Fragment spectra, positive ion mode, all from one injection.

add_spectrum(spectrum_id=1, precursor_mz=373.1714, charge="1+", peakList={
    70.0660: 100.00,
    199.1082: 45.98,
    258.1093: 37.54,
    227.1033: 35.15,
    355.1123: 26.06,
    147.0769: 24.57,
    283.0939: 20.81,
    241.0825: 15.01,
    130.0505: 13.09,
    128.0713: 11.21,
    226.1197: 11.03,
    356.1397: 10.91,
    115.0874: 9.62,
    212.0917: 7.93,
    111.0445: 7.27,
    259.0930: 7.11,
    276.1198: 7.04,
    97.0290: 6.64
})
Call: C15H25N4O7+; most likely C15H24N4O7 as [M+H]+. No structure assigned. Likely class: Carboxylic acids and derivatives. Estimated probability 1.00. tR 1.8 min.
Annotated peaks: 283.0939 C12H15N2O6+ (loss of C3H10N2O); 276.1198 C10H18N3O6+ (loss of C5H7NO); 259.0930 C10H15N2O6+; 258.1093 C10H16N3O5+; 241.0825 C10H13N2O5+; 227.1033 C10H15N2O4+; 226.1197 C10H16N3O3+; 199.1082 C9H15N2O3+; 147.0769 C5H11N2O3+; 130.0505 C5H8NO3+; 128.0713 C6H10NO2+; 115.0874 C5H11N2O+; 111.0445 C6H7O2+; 97.0290 C5H5O2+; 70.0660 C4H8N+

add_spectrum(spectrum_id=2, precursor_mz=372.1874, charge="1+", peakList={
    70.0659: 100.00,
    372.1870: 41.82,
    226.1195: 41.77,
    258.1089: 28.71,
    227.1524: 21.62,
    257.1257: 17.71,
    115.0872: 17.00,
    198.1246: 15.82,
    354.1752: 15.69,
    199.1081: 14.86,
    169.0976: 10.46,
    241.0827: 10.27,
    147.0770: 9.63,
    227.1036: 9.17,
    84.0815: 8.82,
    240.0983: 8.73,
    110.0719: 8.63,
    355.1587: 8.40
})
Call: Formula C15H25N5O6 ([M+H]+), rings plus double bonds: 6. No structure assigned. tR 1.7 min.
Annotated peaks: 372.1870 C15H26N5O6+ precursor; 258.1089 C10H16N3O5+; 257.1257 C10H17N4O4+; 241.0827 C10H13N2O5+; 240.0983 C10H14N3O4+; 227.1036 C10H15N2O4+; 226.1195 C10H16N3O3+; 199.1081 C9H15N2O3+; 198.1246 C9H16N3O2+; 169.0976 C8H13N2O2+; 147.0770 C5H11N2O3+; 115.0872 C5H11N2O+; 110.0719 C5H8N3+; 84.0815 C5H10N+; 70.0659 C4H8N+

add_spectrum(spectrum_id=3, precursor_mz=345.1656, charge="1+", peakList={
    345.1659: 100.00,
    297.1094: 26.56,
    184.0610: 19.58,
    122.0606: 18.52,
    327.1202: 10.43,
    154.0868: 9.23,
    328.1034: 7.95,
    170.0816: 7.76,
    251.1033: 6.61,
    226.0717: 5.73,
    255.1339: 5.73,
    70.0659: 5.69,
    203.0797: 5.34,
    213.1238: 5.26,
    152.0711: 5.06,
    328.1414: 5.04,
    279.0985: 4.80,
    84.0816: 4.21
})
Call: Ion formula probably C15H25N2O7+. Estimated probability 0.80. tR 1.7 min.
Annotated peaks: 345.1659 C15H25N2O7+ precursor; 328.1414 C15H22NO7+ (loss of NH3); 297.1094 C13H17N2O6+ (loss of C2H8O); 279.0985 C13H15N2O5+ (loss of C2H10O2); 251.1033 C12H15N2O4+ (loss of C3H10O3); 226.0717 C10H12NO5+; 213.1238 C10H17N2O3+; 184.0610 C8H10NO4+; 170.0816 C8H12NO3+; 154.0868 C8H12NO2+; 152.0711 C8H10NO2+; 122.0606 C7H8NO+; 84.0816 C5H10N+; 70.0659 C4H8N+

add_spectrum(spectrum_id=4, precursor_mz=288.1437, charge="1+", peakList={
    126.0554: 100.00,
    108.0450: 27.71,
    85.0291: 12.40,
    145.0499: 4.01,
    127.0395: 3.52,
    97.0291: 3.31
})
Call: Ion formula C13H22NO6+; adduct and structure open. Estimated probability 0.95. tR 1.7 min.
Annotated peaks: 145.0499 C6H9O4+; 126.0554 C6H8NO2+; 108.0450 C6H6NO+; 85.0291 C4H5O2+

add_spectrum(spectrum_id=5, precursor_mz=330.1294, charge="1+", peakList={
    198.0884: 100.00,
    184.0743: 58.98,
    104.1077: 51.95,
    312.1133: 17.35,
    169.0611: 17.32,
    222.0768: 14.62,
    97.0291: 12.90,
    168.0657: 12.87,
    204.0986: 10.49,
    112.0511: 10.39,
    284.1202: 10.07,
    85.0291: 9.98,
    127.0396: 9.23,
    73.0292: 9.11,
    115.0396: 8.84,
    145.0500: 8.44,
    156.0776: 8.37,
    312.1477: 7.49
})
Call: Unassigned. tR 1.7 min.

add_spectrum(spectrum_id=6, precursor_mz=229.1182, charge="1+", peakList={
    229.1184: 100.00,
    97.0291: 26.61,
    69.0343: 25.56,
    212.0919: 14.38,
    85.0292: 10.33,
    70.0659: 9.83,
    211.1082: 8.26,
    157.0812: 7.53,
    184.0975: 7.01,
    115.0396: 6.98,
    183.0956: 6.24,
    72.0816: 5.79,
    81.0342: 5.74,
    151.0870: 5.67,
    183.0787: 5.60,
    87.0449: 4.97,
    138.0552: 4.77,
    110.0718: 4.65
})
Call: Ion formula C10H17N2O4+; adduct and structure open. Estimated probability 0.99. tR 1.7 min.
Annotated peaks: 229.1184 C10H17N2O4+ precursor; 212.0919 C10H14NO4+ (loss of NH3); 211.1082 C10H15N2O3+ (loss of H2O); 184.0975 C9H14NO3+ (loss of CH3NO); 151.0870 C8H11N2O+ (loss of C2H6O3); 138.0552 C7H8NO2+ (loss of C3H9NO2); 115.0396 C5H7O3+; 97.0291 C5H5O2+; 87.0449 C4H7O2+; 85.0292 C4H5O2+; 81.0342 C5H5O+; 72.0816 C4H10N+; 70.0659 C4H8N+; 69.0343 C4H5O+

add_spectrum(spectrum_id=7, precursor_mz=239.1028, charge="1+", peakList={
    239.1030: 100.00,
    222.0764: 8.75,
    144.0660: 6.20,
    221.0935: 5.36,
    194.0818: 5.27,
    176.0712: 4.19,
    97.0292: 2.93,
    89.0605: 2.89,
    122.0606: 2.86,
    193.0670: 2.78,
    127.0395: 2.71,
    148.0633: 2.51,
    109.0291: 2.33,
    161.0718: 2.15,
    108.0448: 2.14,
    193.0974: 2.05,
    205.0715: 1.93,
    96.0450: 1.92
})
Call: The ion is best explained as C11H15N2O4+. tR 1.8 min.
Annotated peaks: 239.1030 C11H15N2O4+ precursor; 222.0764 C11H12NO4+ (loss of NH3); 221.0935 C11H13N2O3+ (loss of H2O); 194.0818 C10H12NO3+ (loss of CH3NO); 193.0974 C10H13N2O2+ (loss of CH2O2); 176.0712 C10H10NO2+ (loss of CH5NO2); 161.0718 C9H9N2O+ (loss of C2H6O3); 148.0633 C8H8N2O+•; 144.0660 C6H10NO3+ (loss of C5H5NO); 127.0395 C6H7O3+; 122.0606 C7H8NO+; 109.0291 C6H5O2+; 108.0448 C6H6NO+; 97.0292 C5H5O2+; 96.0450 C5H6NO+; 89.0605 C4H9O2+

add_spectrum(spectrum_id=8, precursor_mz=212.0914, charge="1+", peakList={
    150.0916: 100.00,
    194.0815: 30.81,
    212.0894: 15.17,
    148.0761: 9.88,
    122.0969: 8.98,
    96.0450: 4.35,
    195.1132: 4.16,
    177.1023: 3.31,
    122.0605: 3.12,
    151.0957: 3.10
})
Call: Ion formula C10H14NO4+; adduct and structure open. Estimated probability 1.00. tR 1.8 min.
Annotated peaks: 194.0815 C10H12NO3+ (loss of H2O); 150.0916 C9H12NO+ (loss of CH2O3); 148.0761 C9H10NO+ (loss of CH2O2 + H2O); 122.0969 C8H12N+ (loss of C2H2O4); 96.0450 C5H6NO+

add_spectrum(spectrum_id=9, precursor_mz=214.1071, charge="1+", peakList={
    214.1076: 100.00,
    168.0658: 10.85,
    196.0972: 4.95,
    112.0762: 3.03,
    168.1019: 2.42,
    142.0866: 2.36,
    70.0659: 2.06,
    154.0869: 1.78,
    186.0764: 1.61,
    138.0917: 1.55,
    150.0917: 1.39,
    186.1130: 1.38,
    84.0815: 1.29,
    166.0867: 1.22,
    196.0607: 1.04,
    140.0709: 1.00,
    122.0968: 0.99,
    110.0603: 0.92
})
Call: Ion formula C10H16NO4+; adduct and structure open. Possibly formed in the source. Estimated probability 1.00. tR 1.7 min.
Annotated peaks: 214.1076 C10H16NO4+ precursor; 196.0972 C10H14NO3+ (loss of H2O); 186.1130 C9H16NO3+ (loss of CO); 186.0764 C8H12NO4+ (loss of C2H4); 168.1019 C9H14NO2+ (loss of CH2O2); 168.0658 C8H10NO3+ (loss of C2H6O); 166.0867 C9H12NO2+ (loss of CH4O2); 154.0869 C8H12NO2+ (loss of C2H4O2); 150.0917 C9H12NO+ (loss of CH2O2 + H2O); 142.0866 C7H12NO2+ (loss of C3H4O2); 140.0709 C7H10NO2+ (loss of C3H6O2); 138.0917 C8H12NO+ (loss of C2H4O3); 122.0968 C8H12N+ (loss of C2H4O4); 112.0762 C6H10NO+; 110.0603 C6H8NO+; 84.0815 C5H10N+; 70.0659 C4H8N+

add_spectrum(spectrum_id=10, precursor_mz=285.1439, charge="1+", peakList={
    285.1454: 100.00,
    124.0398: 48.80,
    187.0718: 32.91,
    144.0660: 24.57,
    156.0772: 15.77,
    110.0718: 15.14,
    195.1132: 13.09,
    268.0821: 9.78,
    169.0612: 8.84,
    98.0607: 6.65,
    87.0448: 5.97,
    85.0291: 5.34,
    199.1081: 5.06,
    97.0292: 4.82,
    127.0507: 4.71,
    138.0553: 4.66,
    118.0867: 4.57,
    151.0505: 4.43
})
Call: Ion C13H21N2O5+; neutral C13H20N2O5, RDBE 5; structure open. tR 1.7 min.
Annotated peaks: 285.1454 C13H21N2O5+ precursor; 199.1081 C9H15N2O3+ (loss of C4H6O2); 195.1132 C10H15N2O2+ (loss of C3H6O3); 187.0718 C7H11N2O4+ (loss of C6H10O); 169.0612 C7H9N2O3+; 151.0505 C7H7N2O2+; 144.0660 C6H10NO3+; 138.0553 C7H8NO2+; 127.0507 C5H7N2O2+; 124.0398 C6H6NO2+; 118.0867 C5H12NO2+; 98.0607 C5H8NO+; 97.0292 C5H5O2+; 87.0448 C4H7O2+; 85.0291 C4H5O2+

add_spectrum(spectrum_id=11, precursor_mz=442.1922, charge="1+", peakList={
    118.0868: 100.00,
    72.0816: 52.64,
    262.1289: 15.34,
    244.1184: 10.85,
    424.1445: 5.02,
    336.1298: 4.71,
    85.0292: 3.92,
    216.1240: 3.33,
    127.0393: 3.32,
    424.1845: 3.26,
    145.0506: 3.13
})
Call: Ion formula C17H32NO12+; adduct and structure open. Estimated probability 1.00. tR 1.8 min.
Annotated peaks: 336.1298 C13H22NO9+; 262.1289 C11H20NO6+; 244.1184 C11H18NO5+; 118.0868 C5H12NO2+; 72.0816 C4H10N+

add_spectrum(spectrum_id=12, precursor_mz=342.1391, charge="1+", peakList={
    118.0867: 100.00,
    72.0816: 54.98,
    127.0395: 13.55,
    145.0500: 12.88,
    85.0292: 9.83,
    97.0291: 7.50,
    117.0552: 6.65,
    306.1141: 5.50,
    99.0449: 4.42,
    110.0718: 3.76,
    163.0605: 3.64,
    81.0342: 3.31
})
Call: Ion formula C12H24NO10+; adduct and structure open. Likely class: Carboxylic acids and derivatives. Estimated probability 0.96. tR 1.7 min.
Annotated peaks: 145.0500 C6H9O4+; 127.0395 C6H7O3+; 118.0867 C5H12NO2+; 117.0552 C5H9O3+; 99.0449 C5H7O2+; 97.0291 C5H5O2+; 85.0292 C4H5O2+; 72.0816 C4H10N+

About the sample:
Source given for the study: cereal vinegar sediment (food)
Mass spectrometer: Q Exactive HF-X
Sample metadata: material: cereal vinegar sediment; method: positive mode, HSS T3, Q Exactive HF-X; extract: 80% methanol
Data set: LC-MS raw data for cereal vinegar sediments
Keywords: cereal vinegar sediment, LC-MS
Accession: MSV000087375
